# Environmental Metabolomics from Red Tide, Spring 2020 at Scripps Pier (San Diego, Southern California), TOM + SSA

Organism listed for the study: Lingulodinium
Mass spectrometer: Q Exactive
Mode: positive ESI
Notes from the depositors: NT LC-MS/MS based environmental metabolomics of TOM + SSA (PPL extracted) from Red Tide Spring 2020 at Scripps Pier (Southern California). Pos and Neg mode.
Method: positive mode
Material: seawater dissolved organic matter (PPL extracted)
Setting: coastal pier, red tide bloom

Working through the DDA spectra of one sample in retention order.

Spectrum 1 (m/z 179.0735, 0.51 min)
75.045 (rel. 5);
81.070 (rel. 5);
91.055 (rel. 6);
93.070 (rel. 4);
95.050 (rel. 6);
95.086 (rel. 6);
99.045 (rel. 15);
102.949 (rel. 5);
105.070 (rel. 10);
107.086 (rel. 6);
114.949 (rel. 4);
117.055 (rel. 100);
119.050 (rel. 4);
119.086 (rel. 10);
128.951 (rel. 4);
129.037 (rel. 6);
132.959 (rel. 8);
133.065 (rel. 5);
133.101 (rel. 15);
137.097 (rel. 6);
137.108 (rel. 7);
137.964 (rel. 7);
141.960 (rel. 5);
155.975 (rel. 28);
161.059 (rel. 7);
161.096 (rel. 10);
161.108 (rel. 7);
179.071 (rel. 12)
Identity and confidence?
Composition C7H15O3S+; not identified further.
Peak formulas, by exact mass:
- 129.037 C6H9OS+ loss of CH6O2
- 117.055 C5H9O3+ loss of C2H6S
- 99.045 C5H7O2+ loss of C2H8OS
- 95.086 C7H11+ loss of H4O3S
- 95.050 C6H7O+ loss of CH8O2S
- 93.070 C7H9+ loss of H6O3S
- 91.055 C7H7+ loss of H8O3S
- 81.070 C6H9+ loss of CH6O3S
- 75.045 C3H7O2+ loss of C4H8OS

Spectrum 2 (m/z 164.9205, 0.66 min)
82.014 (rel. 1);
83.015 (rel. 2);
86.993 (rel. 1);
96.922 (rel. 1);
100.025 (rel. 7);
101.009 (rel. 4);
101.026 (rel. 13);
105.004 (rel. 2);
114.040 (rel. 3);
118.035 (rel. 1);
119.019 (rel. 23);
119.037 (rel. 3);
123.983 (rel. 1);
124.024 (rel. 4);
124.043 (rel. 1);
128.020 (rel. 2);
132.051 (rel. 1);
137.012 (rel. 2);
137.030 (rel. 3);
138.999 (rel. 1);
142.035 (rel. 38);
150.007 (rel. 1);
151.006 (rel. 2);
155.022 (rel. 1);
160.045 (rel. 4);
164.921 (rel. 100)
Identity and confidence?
Not annotated.

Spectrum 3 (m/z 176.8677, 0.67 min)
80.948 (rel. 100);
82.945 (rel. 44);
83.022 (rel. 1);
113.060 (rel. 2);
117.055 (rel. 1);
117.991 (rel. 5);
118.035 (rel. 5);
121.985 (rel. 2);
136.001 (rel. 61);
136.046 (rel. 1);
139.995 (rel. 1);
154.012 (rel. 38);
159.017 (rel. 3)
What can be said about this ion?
No confident match or formula.

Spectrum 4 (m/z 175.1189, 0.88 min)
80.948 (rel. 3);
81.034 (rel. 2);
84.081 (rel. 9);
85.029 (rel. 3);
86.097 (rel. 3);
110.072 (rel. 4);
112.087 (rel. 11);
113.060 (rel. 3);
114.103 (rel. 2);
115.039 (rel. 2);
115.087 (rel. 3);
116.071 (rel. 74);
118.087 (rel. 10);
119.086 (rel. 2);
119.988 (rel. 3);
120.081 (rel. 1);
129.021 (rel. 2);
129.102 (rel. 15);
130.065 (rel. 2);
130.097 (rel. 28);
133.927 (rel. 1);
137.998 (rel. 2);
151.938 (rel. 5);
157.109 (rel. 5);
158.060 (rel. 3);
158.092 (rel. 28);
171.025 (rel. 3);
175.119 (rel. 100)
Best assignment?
Composition C6H15N4O2+; not identified further. Class: Carboxylic acids and derivatives.
Peak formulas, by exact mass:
- 175.119 C6H15N4O2+ precursor
- 158.092 C6H12N3O2+ loss of NH3
- 157.109 C6H13N4O+ loss of H2O
- 130.097 C5H12N3O+ loss of CH3NO
- 118.087 C5H12NO2+ loss of CH3N3
- 116.071 C5H10NO2+ loss of CH5N3
- 112.087 C5H10N3+ loss of CH5NO2
- 110.072 C5H8N3+ loss of CH7NO2
- 84.081 C5H10N+ loss of CH5N3O2

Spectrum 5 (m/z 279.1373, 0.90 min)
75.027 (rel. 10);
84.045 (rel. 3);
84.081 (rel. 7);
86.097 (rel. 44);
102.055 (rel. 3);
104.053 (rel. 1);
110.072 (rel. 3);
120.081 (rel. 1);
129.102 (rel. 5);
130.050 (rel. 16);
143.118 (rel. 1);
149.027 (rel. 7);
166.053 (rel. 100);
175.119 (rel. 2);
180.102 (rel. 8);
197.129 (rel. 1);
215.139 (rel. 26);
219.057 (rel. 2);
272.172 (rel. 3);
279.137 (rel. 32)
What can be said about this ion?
C11H23N2O4S+; most likely C11H22N2O4S as [M+H]+. No structure assigned. Class: Carboxylic acids and derivatives.
Peak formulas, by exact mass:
- 279.137 C11H23N2O4S+ precursor
- 215.139 C10H19N2O3+ loss of CH4OS
- 180.102 C10H14NO2+ loss of CH9NO2S
- 166.053 C5H12NO3S+ loss of C6H11NO
- 149.027 C5H9O3S+ loss of C6H14N2O
- 130.050 C5H8NO3+ loss of C6H15NOS
- 129.102 C6H13N2O+ loss of C5H10O3S
- 86.097 C5H12N+ loss of C6H11NO4S
- 84.081 C5H10N+ loss of C6H13NO4S
- 75.027 C3H7S+
Possible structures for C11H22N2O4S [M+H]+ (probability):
- Ile-Met(O), CCC(C)C(N)C(=O)NC(CC[S+](C)[O-])C(=O)O (0.39)
- CC(C)CC(N)C(=O)NC(CCS(C)=O)C(=O)O (0.18)
- not listed (0.43)

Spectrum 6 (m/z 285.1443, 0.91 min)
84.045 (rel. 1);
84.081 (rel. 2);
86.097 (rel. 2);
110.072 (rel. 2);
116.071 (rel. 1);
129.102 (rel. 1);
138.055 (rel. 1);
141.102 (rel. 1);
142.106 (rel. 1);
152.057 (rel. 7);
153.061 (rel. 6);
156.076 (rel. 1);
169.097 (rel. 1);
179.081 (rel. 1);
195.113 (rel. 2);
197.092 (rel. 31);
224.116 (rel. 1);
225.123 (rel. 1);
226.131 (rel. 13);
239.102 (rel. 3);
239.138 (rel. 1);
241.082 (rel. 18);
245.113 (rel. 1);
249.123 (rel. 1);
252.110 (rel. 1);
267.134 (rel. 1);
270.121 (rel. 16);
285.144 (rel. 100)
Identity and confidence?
C13H20N2O5, [M+H]+: Palythene or an isomer (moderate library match). CC=CNC1=C(OC)C(=NCC(=O)O)CC(O)(CO)C1 Ambiguous: CCC=NC1=C(OC)C(=NCC(=O)O)CC(O)(CO)C1 fits too.
Peak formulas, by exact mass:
- 285.144 C13H21N2O5+ precursor
- 270.121 C12H18N2O5+•
- 267.134 C13H19N2O4+ loss of H2O
- 241.082 C10H13N2O5+ loss of C3H8
- 239.102 C11H15N2O4+ loss of C2H6O
- 226.131 C11H18N2O3+•
- 197.092 C9H13N2O3+ loss of C4H8O2
- 195.113 C10H15N2O2+ loss of C3H6O3
- 179.081 C9H11N2O2+ loss of C4H10O3
- 138.055 C7H8NO2+ loss of C6H13NO3

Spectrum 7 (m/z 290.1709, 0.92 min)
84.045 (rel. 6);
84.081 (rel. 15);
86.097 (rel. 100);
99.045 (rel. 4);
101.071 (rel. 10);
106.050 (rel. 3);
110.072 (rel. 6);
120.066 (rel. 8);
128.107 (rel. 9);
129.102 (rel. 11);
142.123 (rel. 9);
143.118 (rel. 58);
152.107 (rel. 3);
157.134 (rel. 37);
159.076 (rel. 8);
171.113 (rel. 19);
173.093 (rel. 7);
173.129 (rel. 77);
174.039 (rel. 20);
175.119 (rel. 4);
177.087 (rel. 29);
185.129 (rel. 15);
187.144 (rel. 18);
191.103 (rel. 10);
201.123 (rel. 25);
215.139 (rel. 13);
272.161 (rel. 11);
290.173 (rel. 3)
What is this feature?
C12H24N3O5+; most likely C12H23N3O5 as [M+H]+. No structure assigned.
Peak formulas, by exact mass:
- 290.173 C12H24N3O5+ precursor
- 272.161 C12H22N3O4+ loss of H2O
- 215.139 C10H19N2O3+ loss of C2H5NO2
- 201.123 C9H17N2O3+ loss of C3H7NO2
- 191.103 C7H15N2O4+ loss of C5H9NO
- 187.144 C9H19N2O2+ loss of C3H5NO3
- 185.129 C9H17N2O2+ loss of C3H7NO3
- 177.087 C6H13N2O4+ loss of C6H11NO
- 173.129 C8H17N2O2+ loss of C4H7NO3
- 173.093 C7H13N2O3+ loss of C5H11NO2
- 171.113 C8H15N2O2+ loss of C4H9NO3
- 159.076 C6H11N2O3+ loss of C6H13NO2
- 157.134 C8H17N2O+ loss of C4H7NO4
- 143.118 C7H15N2O+ loss of C5H9NO4
- 142.123 C8H16NO+ loss of C4H8N2O4
- 129.102 C6H13N2O+ loss of C6H11NO4
- 128.107 C7H14NO+ loss of C5H10N2O4
- 120.066 C4H10NO3+ loss of C8H14N2O2
- 110.072 C5H8N3+ loss of C7H16O5
- 101.071 C4H9N2O+ loss of C8H15NO4
- 86.097 C5H12N+
- 84.081 C5H10N+
- 84.045 C4H6NO+

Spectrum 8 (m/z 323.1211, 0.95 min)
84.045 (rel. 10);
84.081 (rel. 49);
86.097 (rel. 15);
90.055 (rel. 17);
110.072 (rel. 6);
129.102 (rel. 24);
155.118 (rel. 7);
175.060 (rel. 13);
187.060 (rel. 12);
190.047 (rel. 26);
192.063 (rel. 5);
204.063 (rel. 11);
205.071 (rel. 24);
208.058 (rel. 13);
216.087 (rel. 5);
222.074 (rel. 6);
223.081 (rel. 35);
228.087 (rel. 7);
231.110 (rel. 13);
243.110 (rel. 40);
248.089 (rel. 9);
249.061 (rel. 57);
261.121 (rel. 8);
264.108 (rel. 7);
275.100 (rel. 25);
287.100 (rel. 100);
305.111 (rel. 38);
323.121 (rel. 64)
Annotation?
C13H20N2NaO6+; most likely C13H20N2O6 as [M+Na]+. No structure assigned. Class: Carboxylic acids and derivatives. Another ion of the same compound would help confirm this.
Peak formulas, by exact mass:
- 323.121 C13H20N2NaO6+ precursor
- 305.111 C13H18N2NaO5+ loss of H2O
- 275.100 C12H16N2NaO4+ loss of CH4O2
- 261.121 C12H18N2NaO3+ loss of CH2O3
- 249.061 C10H12NNaO5+•
- 248.089 C11H15NNaO4+ loss of C2H5NO2
- 243.110 C12H16N2NaO2+ loss of CH4O4
- 231.110 C11H16N2NaO2+ loss of C2H4O4
- 228.087 C10H14NO5+ loss of C3H6NNaO
- 222.074 C9H13NNaO4+ loss of C4H7NO2
- 216.087 C9H14NO5+ loss of C4H6NNaO
- 208.058 C8H11NNaO4+ loss of C5H9NO2
- 205.071 C8H13O6+ loss of C5H7N2Na
- 204.063 C9H11NNaO3+ loss of C4H9NO3
- 192.063 C8H11NNaO3+ loss of C5H9NO3
- 190.047 C8H9NNaO3+ loss of C5H11NO3
- 187.060 C8H11O5+ loss of C5H9N2NaO
- 175.060 C7H11O5+ loss of C6H9N2NaO
- 155.118 C8H15N2O+ loss of C5H5NaO5
- 129.102 C6H13N2O+ loss of C7H7NaO5
- 90.055 C3H8NO2+
- 86.097 C5H12N+
- 84.081 C5H10N+
- 84.045 C4H6NO+

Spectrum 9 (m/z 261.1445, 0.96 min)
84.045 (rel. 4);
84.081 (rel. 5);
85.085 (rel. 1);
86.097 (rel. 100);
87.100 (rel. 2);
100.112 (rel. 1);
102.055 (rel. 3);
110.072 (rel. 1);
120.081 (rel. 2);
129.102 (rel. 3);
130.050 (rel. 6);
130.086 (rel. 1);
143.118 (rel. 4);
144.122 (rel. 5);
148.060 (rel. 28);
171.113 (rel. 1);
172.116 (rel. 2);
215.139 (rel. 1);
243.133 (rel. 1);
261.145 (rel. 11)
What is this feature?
Leu-Glu, C11H20N2O5, [M+H]+, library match (level 2). SMILES O=C(O)CCC(NC(=O)C(N)CC(C)C)C(=O)O The isomer Isoleucylglutamate (CCC(C)C(N)C(=O)NC(CCC(=O)O)C(=O)O) fits about as well.
Peak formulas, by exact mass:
- 261.145 C11H21N2O5+ precursor
- 243.133 C11H19N2O4+ loss of H2O
- 215.139 C10H19N2O3+ loss of CH2O2
- 171.113 C8H15N2O2+ loss of C3H6O3
- 148.060 C5H10NO4+ loss of C6H11NO
- 143.118 C7H15N2O+ loss of C4H6O4
- 130.086 C6H12NO2+ loss of C5H9NO3
- 130.050 C5H8NO3+ loss of C6H13NO2
- 129.102 C6H13N2O+ loss of C5H8O4
- 102.055 C4H8NO2+ loss of C7H13NO3
- 86.097 C5H12N+ loss of C6H9NO5
- 84.081 C5H10N+ loss of C6H11NO5
- 84.045 C4H6NO+ loss of C7H15NO4

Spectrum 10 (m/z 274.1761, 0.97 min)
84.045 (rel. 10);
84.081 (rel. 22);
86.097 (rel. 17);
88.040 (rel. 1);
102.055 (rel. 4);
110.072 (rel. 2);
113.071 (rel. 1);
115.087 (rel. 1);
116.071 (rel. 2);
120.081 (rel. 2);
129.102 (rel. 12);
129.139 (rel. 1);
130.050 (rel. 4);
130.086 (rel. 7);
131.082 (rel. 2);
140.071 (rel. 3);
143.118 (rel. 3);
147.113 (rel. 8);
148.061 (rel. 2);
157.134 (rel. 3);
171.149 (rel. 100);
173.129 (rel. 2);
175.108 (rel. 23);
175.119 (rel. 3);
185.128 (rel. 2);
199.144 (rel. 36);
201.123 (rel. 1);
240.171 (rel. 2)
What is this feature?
C12H24N3O4+; most likely C12H23N3O4 as [M+H]+. No structure assigned.
Peak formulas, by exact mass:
- 199.144 C10H19N2O2+ loss of C2H5NO2
- 175.108 C7H15N2O3+ loss of C5H9NO
- 171.149 C9H19N2O+ loss of C3H5NO3
- 147.113 C6H15N2O2+ loss of C6H9NO2
- 130.086 C6H12NO2+ loss of C6H12N2O2
- 129.102 C6H13N2O+ loss of C6H11NO3
- 86.097 C5H12N+ loss of C7H12N2O4
- 84.081 C5H10N+ loss of C7H14N2O4
- 84.045 C4H6NO+ loss of C8H18N2O3

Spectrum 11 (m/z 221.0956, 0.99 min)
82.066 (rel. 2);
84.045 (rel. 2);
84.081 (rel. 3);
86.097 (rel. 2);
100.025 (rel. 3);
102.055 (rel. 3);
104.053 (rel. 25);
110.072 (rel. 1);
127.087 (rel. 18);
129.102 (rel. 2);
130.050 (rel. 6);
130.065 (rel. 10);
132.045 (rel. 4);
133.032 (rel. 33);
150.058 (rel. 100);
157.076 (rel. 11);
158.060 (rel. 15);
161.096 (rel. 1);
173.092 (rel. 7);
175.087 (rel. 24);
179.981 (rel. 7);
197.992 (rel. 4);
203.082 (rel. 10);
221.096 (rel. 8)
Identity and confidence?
C8H17N2O3S+; most likely C8H16N2O3S as [M+H]+. No structure assigned. Class: Carboxylic acids and derivatives.
Peak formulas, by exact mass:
- 221.096 C8H17N2O3S+ precursor
- 173.092 C7H13N2O3+ loss of CH4S
- 150.058 C5H12NO2S+ loss of C3H5NO
- 133.032 C5H9O2S+ loss of C3H8N2O
- 130.050 C5H8NO3+ loss of C3H9NS
- 127.087 C6H11N2O+ loss of C2H6O2S
- 104.053 C4H10NS+ loss of C4H7NO3
Possible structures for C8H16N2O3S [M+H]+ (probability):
- Alanyl-methionine, CSCCC(NC(=O)C(C)N)C(=O)O (0.30)
- not listed (0.70)

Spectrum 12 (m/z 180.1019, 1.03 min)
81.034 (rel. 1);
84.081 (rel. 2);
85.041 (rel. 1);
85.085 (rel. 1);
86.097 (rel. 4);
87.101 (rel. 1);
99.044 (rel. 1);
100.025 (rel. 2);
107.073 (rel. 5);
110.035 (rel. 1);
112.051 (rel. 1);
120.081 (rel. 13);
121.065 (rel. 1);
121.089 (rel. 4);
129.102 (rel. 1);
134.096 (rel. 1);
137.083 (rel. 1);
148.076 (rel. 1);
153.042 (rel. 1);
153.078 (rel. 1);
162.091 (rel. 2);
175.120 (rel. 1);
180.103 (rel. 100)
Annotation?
Composition C10H14NO2+; not identified further. Possibly formed in the source.
Peak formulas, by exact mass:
- 180.103 C10H14NO2+ precursor
- 162.091 C10H12NO+ loss of H2O
- 148.076 C9H10NO+ loss of CH4O
- 134.096 C9H12N+ loss of CH2O2
- 121.089 C8H11N+•
- 121.065 C8H9O+ loss of C2H5NO
- 120.081 C8H10N+ loss of C2H4O2
- 107.073 C7H9N+•
- 99.044 C5H7O2+ loss of C5H7N
- 84.081 C5H10N+ loss of C5H4O2
- 81.034 C5H5O+ loss of C5H9NO

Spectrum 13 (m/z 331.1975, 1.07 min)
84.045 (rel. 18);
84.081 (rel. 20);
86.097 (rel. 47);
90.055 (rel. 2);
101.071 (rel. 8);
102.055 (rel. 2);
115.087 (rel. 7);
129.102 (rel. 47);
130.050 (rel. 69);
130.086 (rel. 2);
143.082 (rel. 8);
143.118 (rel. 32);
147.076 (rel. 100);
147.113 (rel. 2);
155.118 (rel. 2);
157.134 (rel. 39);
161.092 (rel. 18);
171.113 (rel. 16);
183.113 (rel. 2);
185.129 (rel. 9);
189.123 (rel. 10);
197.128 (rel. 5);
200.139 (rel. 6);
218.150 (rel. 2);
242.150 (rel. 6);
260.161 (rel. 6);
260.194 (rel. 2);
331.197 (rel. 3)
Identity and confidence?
C14H27N4O5+; most likely C14H26N4O5 as [M+H]+. No structure assigned. Class: Polypeptides.
Peak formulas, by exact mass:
- 331.197 C14H27N4O5+ precursor
- 260.161 C11H22N3O4+ loss of C3H5NO
- 242.150 C11H20N3O3+ loss of C3H7NO2
- 200.139 C9H18N3O2+ loss of C5H9NO3
- 197.128 C10H17N2O2+ loss of C4H10N2O3
- 189.123 C8H17N2O3+ loss of C6H10N2O2
- 185.129 C9H17N2O2+ loss of C5H10N2O3
- 171.113 C8H15N2O2+ loss of C6H12N2O3
- 161.092 C6H13N2O3+ loss of C8H14N2O2
- 157.134 C8H17N2O+ loss of C6H10N2O4
- 147.076 C5H11N2O3+ loss of C9H16N2O2
- 143.118 C7H15N2O+ loss of C7H12N2O4
- 143.082 C6H11N2O2+ loss of C8H16N2O3
- 130.050 C5H8NO3+
- 129.102 C6H13N2O+
- 115.087 C5H11N2O+
- 101.071 C4H9N2O+
- 86.097 C5H12N+
- 84.081 C5H10N+
- 84.045 C4H6NO+

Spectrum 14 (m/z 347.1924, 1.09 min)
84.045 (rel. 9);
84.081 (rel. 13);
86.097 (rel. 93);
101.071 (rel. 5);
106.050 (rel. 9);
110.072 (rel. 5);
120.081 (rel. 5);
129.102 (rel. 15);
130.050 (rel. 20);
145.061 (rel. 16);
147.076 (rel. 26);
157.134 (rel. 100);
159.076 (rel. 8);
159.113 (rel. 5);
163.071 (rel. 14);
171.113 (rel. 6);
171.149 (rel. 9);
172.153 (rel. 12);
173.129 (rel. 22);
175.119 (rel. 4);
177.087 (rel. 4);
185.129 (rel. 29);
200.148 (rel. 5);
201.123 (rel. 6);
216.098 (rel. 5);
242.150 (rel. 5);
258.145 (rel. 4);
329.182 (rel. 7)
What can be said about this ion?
C14H27N4O6+; most likely C14H26N4O6 as [M+H]+. No structure assigned. Class: Polypeptides.
Peak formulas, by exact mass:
- 329.182 C14H25N4O5+ loss of H2O
- 258.145 C11H20N3O4+ loss of C3H7NO2
- 242.150 C11H20N3O3+ loss of C3H7NO3
- 216.098 C8H14N3O4+ loss of C6H13NO2
- 201.123 C9H17N2O3+ loss of C5H10N2O3
- 185.129 C9H17N2O2+ loss of C5H10N2O4
- 177.087 C6H13N2O4+ loss of C8H14N2O2
- 173.129 C8H17N2O2+ loss of C6H10N2O4
- 171.149 C9H19N2O+ loss of C5H8N2O5
- 171.113 C8H15N2O2+ loss of C6H12N2O4
- 163.071 C5H11N2O4+ loss of C9H16N2O2
- 159.113 C7H15N2O2+ loss of C7H12N2O4
- 159.076 C6H11N2O3+ loss of C8H16N2O3
- 157.134 C8H17N2O+ loss of C6H10N2O5
- 147.076 C5H11N2O3+
- 145.061 C5H9N2O3+
- 130.050 C5H8NO3+
- 129.102 C6H13N2O+
- 120.081 C8H10N+
- 110.072 C5H8N3+
- 106.050 C3H8NO3+
- 101.071 C4H9N2O+
- 86.097 C5H12N+
- 84.081 C5H10N+
- 84.045 C4H6NO+

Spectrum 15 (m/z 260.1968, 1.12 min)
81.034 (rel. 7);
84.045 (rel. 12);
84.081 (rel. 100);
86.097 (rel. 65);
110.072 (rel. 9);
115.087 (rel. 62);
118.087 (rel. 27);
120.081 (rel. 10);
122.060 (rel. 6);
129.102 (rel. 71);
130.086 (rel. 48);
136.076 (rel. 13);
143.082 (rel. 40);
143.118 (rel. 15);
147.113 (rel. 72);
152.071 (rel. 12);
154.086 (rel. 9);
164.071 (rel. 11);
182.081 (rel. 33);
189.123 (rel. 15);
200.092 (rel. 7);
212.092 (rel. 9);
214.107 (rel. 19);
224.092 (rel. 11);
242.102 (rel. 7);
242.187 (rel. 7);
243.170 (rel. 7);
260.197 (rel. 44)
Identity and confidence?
C12H26N3O3+; most likely C12H25N3O3 as [M+H]+. No structure assigned.
Peak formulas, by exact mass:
- 260.197 C12H26N3O3+ precursor
- 243.170 C12H23N2O3+ loss of NH3
- 242.187 C12H24N3O2+ loss of H2O
- 189.123 C8H17N2O3+ loss of C4H9N
- 147.113 C6H15N2O2+ loss of C6H11NO
- 143.118 C7H15N2O+ loss of C5H11NO2
- 143.082 C6H11N2O2+ loss of C6H15NO
- 136.076 C8H10NO+ loss of C4H16N2O2
- 130.086 C6H12NO2+ loss of C6H14N2O
- 129.102 C6H13N2O+ loss of C6H13NO2
- 122.060 C7H8NO+ loss of C5H18N2O2
- 120.081 C8H10N+ loss of C4H16N2O3
- 118.087 C5H12NO2+ loss of C7H14N2O
- 115.087 C5H11N2O+ loss of C7H15NO2
- 110.072 C5H8N3+ loss of C7H18O3
- 86.097 C5H12N+ loss of C7H14N2O3
- 84.081 C5H10N+ loss of C7H16N2O3
- 84.045 C4H6NO+ loss of C8H20N2O2
- 81.034 C5H5O+ loss of C7H21N3O2

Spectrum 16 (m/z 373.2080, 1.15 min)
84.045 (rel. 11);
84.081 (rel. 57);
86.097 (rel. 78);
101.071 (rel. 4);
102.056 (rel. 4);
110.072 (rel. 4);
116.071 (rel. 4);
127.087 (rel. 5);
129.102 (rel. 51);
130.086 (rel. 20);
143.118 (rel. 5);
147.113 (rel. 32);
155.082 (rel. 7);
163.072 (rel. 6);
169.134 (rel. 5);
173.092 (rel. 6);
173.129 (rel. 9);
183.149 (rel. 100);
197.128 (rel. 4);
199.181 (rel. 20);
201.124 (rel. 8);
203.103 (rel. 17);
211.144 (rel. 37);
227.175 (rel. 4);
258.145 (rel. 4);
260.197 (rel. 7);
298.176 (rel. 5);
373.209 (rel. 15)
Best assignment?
C16H29N4O6+; most likely C16H28N4O6 as [M+H]+. No structure assigned.
Peak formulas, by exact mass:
- 373.209 C16H29N4O6+ precursor
- 298.176 C14H24N3O4+ loss of C2H5NO2
- 260.197 C12H26N3O3+ loss of C4H3NO3
- 227.175 C12H23N2O2+ loss of C4H6N2O4
- 211.144 C11H19N2O2+ loss of C5H10N2O4
- 203.103 C8H15N2O4+ loss of C8H14N2O2
- 201.124 C9H17N2O3+ loss of C7H12N2O3
- 199.181 C11H23N2O+ loss of C5H6N2O5
- 183.149 C10H19N2O+ loss of C6H10N2O5
- 173.129 C8H17N2O2+
- 173.092 C7H13N2O3+
- 169.134 C9H17N2O+
- 163.072 C5H11N2O4+
- 155.082 C7H11N2O2+
- 147.113 C6H15N2O2+
- 143.118 C7H15N2O+
- 130.086 C6H12NO2+
- 129.102 C6H13N2O+
- 127.087 C6H11N2O+
- 116.071 C5H10NO2+
- 110.072 C5H8N3+
- 102.056 C4H8NO2+
- 101.071 C4H9N2O+
- 86.097 C5H12N+
- 84.081 C5H10N+
- 84.045 C4H6NO+

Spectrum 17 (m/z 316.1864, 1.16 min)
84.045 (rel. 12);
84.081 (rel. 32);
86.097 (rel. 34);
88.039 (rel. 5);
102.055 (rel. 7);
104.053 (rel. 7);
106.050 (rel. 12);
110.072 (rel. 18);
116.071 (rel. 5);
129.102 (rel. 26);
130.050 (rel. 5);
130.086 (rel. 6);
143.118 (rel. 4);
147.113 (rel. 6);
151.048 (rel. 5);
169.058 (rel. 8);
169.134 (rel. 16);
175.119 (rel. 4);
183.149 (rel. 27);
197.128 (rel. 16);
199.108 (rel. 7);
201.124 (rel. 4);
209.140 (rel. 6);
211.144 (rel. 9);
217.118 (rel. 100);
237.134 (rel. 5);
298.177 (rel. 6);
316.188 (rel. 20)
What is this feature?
C14H26N3O5+; most likely C14H25N3O5 as [M+H]+. No structure assigned.
Peak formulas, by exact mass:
- 316.188 C14H26N3O5+ precursor
- 298.177 C14H24N3O4+ loss of H2O
- 217.118 C9H17N2O4+ loss of C5H9NO
- 211.144 C11H19N2O2+ loss of C3H7NO3
- 199.108 C9H15N2O3+ loss of C5H11NO2
- 197.128 C10H17N2O2+ loss of C4H9NO3
- 183.149 C10H19N2O+ loss of C4H7NO4
- 169.134 C9H17N2O+ loss of C5H9NO4
- 147.113 C6H15N2O2+ loss of C8H11NO3
- 130.086 C6H12NO2+ loss of C8H14N2O3
- 130.050 C5H8NO3+ loss of C9H18N2O2
- 129.102 C6H13N2O+ loss of C8H13NO4
- 116.071 C5H10NO2+
- 110.072 C5H8N3+
- 106.050 C3H8NO3+
- 102.055 C4H8NO2+
- 88.039 C3H6NO2+
- 86.097 C5H12N+
- 84.081 C5H10N+
- 84.045 C4H6NO+

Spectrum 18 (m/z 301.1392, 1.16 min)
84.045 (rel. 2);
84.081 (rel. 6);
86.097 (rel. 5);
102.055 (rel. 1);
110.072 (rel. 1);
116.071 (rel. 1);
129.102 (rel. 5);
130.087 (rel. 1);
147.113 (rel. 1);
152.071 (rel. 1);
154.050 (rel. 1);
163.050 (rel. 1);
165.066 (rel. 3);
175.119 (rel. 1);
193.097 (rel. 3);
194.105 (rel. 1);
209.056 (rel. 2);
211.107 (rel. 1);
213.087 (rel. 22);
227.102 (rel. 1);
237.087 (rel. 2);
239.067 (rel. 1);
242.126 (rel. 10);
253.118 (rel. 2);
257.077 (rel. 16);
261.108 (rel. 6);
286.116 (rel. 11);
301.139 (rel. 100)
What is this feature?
C13H21N2O6+; most likely C13H20N2O6 as [M+H]+. No structure assigned. Class: Carboxylic acids and derivatives.
Peak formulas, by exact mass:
- 301.139 C13H21N2O6+ precursor
- 286.116 C12H18N2O6+•
- 261.108 C10H17N2O6+ loss of C3H4
- 257.077 C10H13N2O6+ loss of C3H8
- 253.118 C12H17N2O4+ loss of CH4O2
- 242.126 C11H18N2O4+•
- 239.067 C10H11N2O5+ loss of C3H10O
- 237.087 C11H13N2O4+ loss of C2H8O2
- 227.102 C10H15N2O4+ loss of C3H6O2
- 213.087 C9H13N2O4+ loss of C4H8O2
- 193.097 C10H13N2O2+ loss of C3H8O4
- 165.066 C8H9N2O2+ loss of C5H12O4
- 152.071 C8H10NO2+ loss of C5H11NO4
- 147.113 C6H15N2O2+ loss of C7H6O4
- 130.087 C6H12NO2+ loss of C7H9NO4
- 129.102 C6H13N2O+ loss of C7H8O5
- 86.097 C5H12N+
- 84.081 C5H10N+
- 84.045 C4H6NO+

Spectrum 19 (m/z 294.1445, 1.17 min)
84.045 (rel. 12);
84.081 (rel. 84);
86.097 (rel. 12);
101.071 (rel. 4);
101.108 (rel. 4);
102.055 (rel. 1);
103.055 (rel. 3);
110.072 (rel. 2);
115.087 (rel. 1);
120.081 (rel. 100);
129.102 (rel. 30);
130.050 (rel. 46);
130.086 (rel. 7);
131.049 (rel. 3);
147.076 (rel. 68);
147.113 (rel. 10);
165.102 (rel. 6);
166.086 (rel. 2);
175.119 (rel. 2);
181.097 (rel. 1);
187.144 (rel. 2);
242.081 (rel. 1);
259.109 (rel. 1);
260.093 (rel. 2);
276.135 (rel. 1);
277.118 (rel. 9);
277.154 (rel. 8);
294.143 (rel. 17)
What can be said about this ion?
Putatively Phe-Gln (C14H19N3O4, [M+H]+): NC(=O)CCC(NC(=O)C(N)Cc1ccccc1)C(=O)O. Class: Carboxylic acids and derivatives.
Peak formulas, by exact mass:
- 294.143 C14H20N3O4+ precursor
- 276.135 C14H18N3O3+ loss of H2O
- 259.109 C14H15N2O3+ loss of H2O + NH3
- 165.102 C9H13N2O+ loss of C5H7NO3
- 147.113 C6H15N2O2+ loss of C8H5NO2
- 147.076 C5H11N2O3+ loss of C9H9NO
- 131.049 C9H7O+ loss of C5H13N3O3
- 130.086 C6H12NO2+ loss of C8H8N2O2
- 130.050 C5H8NO3+ loss of C9H12N2O
- 129.102 C6H13N2O+ loss of C8H7NO3
- 120.081 C8H10N+ phenylalanine immonium
- 101.108 C5H13N2+ loss of C9H7NO4
- 101.071 C4H9N2O+ loss of C10H11NO3
- 86.097 C5H12N+
- 84.081 C5H10N+
- 84.045 C4H6NO+

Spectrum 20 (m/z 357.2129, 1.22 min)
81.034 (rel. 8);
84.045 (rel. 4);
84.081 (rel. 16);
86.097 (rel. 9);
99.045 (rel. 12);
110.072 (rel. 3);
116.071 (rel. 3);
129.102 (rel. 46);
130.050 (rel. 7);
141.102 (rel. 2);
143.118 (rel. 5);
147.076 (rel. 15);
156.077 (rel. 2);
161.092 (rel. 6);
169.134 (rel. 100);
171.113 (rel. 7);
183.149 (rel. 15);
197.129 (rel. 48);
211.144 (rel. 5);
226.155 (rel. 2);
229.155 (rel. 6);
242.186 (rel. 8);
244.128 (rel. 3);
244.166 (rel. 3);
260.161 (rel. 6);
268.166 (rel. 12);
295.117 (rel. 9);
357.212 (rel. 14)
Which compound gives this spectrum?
C16H29N4O5+; most likely C16H28N4O5 as [M+H]+. No structure assigned.
Peak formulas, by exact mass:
- 357.212 C16H29N4O5+ precursor
- 268.166 C13H22N3O3+ loss of C3H7NO2
- 260.161 C11H22N3O4+ loss of C5H7NO
- 242.186 C12H24N3O2+ loss of C4H5NO3
- 229.155 C11H21N2O3+ loss of C5H8N2O2
- 211.144 C11H19N2O2+ loss of C5H10N2O3
- 197.129 C10H17N2O2+ loss of C6H12N2O3
- 183.149 C10H19N2O+ loss of C6H10N2O4
- 171.113 C8H15N2O2+ loss of C8H14N2O3
- 169.134 C9H17N2O+ loss of C7H12N2O4
- 161.092 C6H13N2O3+ loss of C10H16N2O2
- 147.076 C5H11N2O3+
- 143.118 C7H15N2O+
- 130.050 C5H8NO3+
- 129.102 C6H13N2O+
- 99.045 C5H7O2+
- 86.097 C5H12N+
- 84.081 C5H10N+
- 81.034 C5H5O+
